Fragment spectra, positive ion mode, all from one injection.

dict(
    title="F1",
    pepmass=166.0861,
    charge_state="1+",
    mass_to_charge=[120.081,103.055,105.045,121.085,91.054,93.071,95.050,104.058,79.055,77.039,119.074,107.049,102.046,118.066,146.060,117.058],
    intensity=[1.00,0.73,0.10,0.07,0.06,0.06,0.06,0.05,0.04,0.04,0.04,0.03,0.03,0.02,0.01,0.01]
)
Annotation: [M+H]+ of Phenylalanine (C9H11NO2); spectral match. NC(Cc1ccccc1)C(=O)O Regioisomers cannot be ruled out by MS2. Observed at 32 s.
Assigned peaks: 91.054 C7H7+ benzyl/tropylium | 93.071 C7H9+ loss of C2H3NO2 | 95.050 C6H7O+ loss of C3H5NO | 103.055 C8H7+ loss of CH5NO2 | 118.066 C8H8N+ loss of CH4O2 | 120.081 C8H10N+ phenylalanine immonium

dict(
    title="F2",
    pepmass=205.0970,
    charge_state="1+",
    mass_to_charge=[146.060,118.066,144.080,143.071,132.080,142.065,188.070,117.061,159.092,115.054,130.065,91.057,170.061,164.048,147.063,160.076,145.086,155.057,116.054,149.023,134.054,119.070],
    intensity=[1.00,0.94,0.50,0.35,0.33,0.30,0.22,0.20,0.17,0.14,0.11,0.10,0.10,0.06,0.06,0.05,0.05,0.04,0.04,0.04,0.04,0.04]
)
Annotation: C11H12N2O2, seen as [M+H]+. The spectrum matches Tryptophan, c12ccccc1[nH]cc2CC(N)C(=O)O (MSI level 2). (Organoheterocyclic compounds > Indoles and derivatives). Observed at 56 s.
Assigned peaks: 115.054 C9H7+ loss of C2H6N2O2 | 118.066 C8H8N+ loss of C3H5NO2 | 130.065 C9H8N+ indolylmethyl (quinolinium) | 132.080 C9H10N+ loss of C2H3NO2 | 142.065 C10H8N+ loss of CH5NO2 | 144.080 C10H10N+ loss of CH3NO2 | 146.060 C9H8NO+ loss of C2H5NO | 159.092 C10H11N2+ tryptophan immonium | 170.061 C11H8NO+ loss of H2O + NH3 | 188.070 C11H10NO2+ loss of NH3

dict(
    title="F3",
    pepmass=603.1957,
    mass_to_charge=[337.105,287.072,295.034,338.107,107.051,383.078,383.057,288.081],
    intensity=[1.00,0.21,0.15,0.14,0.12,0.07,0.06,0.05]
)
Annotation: No annotation. Observed at 191 s.

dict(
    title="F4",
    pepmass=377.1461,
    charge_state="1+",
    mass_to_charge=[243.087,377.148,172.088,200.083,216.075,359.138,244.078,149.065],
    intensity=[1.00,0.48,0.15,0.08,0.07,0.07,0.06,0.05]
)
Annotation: Riboflavin, C17H20N4O6, [M+H]+, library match (level 2). SMILES Cc1cc2nc3c(=O)[nH]c(=O)nc-3n(CC(O)C(O)C(O)CO)c2cc1C. Observed at 197 s.
Assigned peaks: 172.088 C10H10N3+ | 200.083 C11H10N3O+ | 377.148 C17H21N4O6+ (precursor)

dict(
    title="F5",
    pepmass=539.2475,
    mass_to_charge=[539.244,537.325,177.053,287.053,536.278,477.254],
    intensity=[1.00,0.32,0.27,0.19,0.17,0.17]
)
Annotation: Not annotated. Observed at 268 s.

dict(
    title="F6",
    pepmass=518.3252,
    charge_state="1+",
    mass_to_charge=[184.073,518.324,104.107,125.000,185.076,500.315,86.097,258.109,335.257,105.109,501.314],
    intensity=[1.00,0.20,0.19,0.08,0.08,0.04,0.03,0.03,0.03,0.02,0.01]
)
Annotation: LPC 18:3, C26H48NO7P, [M+H]+; lysophosphatidylcholine by its class-specific fragments. The chain is known only by its carbons and double bonds. Observed at 391 s.
Assigned peaks: 104.107 C5H14NO+ | 125.000 C2H6O4P+ | 184.073 C5H15NO4P+ | 500.315 C26H47NO6P+ loss of H2O | 518.324 C26H49NO7P+ (precursor)

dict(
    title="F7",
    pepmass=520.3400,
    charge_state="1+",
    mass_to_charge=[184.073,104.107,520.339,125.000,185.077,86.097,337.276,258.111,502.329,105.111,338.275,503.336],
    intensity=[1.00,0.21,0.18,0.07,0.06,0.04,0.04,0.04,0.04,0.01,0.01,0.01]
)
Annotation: LPC 18:2, C26H50NO7P, [M+H]+; lysophosphatidylcholine by its class-specific fragments. The chain is known only by its carbons and double bonds. Observed at 410 s.
Assigned peaks: 86.097 C5H12N+ | 104.107 C5H14NO+ | 125.000 C2H6O4P+ | 184.073 C5H15NO4P+ | 520.339 C26H51NO7P+ (precursor)

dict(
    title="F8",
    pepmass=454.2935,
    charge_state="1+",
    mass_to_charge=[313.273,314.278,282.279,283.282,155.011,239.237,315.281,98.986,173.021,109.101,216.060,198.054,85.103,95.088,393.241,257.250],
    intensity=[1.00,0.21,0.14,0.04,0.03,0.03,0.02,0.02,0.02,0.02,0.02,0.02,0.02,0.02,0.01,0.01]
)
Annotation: LPE 16:0, C21H44NO7P, [M+H]+; lysophosphatidylethanolamine by its class-specific fragments. Observed at 418 s.
Assigned peaks: 282.279 C18H36NO+ | 313.273 C19H37O3+

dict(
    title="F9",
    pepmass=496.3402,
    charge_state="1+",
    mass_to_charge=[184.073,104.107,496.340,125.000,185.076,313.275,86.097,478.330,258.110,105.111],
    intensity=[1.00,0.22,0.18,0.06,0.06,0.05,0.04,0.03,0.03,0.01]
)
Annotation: Lipid: LPC 16:0 (C24H50NO7P, [M+H]+). Observed at 422 s.
Assigned peaks: 104.107 C5H14NO+ | 125.000 C2H6O4P+ | 184.073 C5H15NO4P+ | 313.275 C19H37O3+ | 496.340 C24H51NO7P+ (precursor)

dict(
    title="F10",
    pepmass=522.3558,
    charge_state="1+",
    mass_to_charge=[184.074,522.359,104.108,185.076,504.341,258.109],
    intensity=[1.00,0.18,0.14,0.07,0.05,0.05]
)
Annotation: Lipid: LPC 18:1 (C26H52NO7P, [M+H]+). Observed at 433 s.
Assigned peaks: 104.108 C5H14NO+ | 184.074 C5H15NO4P+ | 258.109 C8H21NO6P+ | 522.359 C26H53NO7P+ (precursor)

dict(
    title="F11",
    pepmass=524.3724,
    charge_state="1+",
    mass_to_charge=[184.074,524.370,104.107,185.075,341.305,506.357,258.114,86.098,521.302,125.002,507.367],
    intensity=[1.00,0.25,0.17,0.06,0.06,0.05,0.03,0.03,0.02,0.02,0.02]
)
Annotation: [M+H]+ of LPC 18:0, C26H54NO7P (rule-based lipid annotation). Observed at 459 s.
Assigned peaks: 104.107 C5H14NO+ | 184.074 C5H15NO4P+ | 341.305 C21H41O3+ | 524.370 C26H55NO7P+ (precursor)

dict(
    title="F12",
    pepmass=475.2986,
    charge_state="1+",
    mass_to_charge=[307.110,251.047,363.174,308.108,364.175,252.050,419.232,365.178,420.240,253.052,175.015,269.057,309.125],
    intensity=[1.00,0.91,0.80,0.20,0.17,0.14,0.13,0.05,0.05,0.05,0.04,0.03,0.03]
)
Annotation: C28H44O4P+; most likely C28H43O4P as [M+H]+. No structure assigned. (p = 0.90). Observed at 502 s.
Assigned peaks: 175.015 C6H8O4P+ | 251.047 C12H12O4P+ | 307.110 C16H20O4P+ | 363.174 C20H28O4P+
Ranked candidates for C28H43O4P [M+H]+: bis(2,4-ditert-butylphenyl) hydrogen phosphate, CC(C)(C)c1ccc(OP(=O)(O)Oc2ccc(C(C)(C)C)cc2C(C)(C)C)c(C(C)(C)C)c1: 30% | bis(2,6-ditert-butylphenyl) hydrogen phosphate, CC(C)(C)c1cccc(C(C)(C)C)c1OP(=O)(O)Oc1c(C(C)(C)C)cccc1C(C)(C)C: 7% | CC(C)(C)CC(C)(C)c1ccc(OP(=O)(O)Oc2ccc(C(C)(C)CC(C)(C)C)cc2)cc1: 4% | bis(3,5-ditert-butylphenyl) hydrogen phosphate, CC(C)(C)c1cc(OP(=O)(O)Oc2cc(C(C)(C)C)cc(C(C)(C)C)c2)cc(C(C)(C)C)c1: 3% | something else: 56%

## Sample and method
Source given for the study: food metagenome
Mass spectrometer: maXis
Run details: material: gold bar zucchini; method: C18 RP-UHPLC, positive mode, Bruker maXis Impact; setting: food; extract: ethanol; food type: Squash_summer_yellow_raw
Title: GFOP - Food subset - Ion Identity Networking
Keywords: GFOP, Food, FoodOmics, untargeted metabolomics
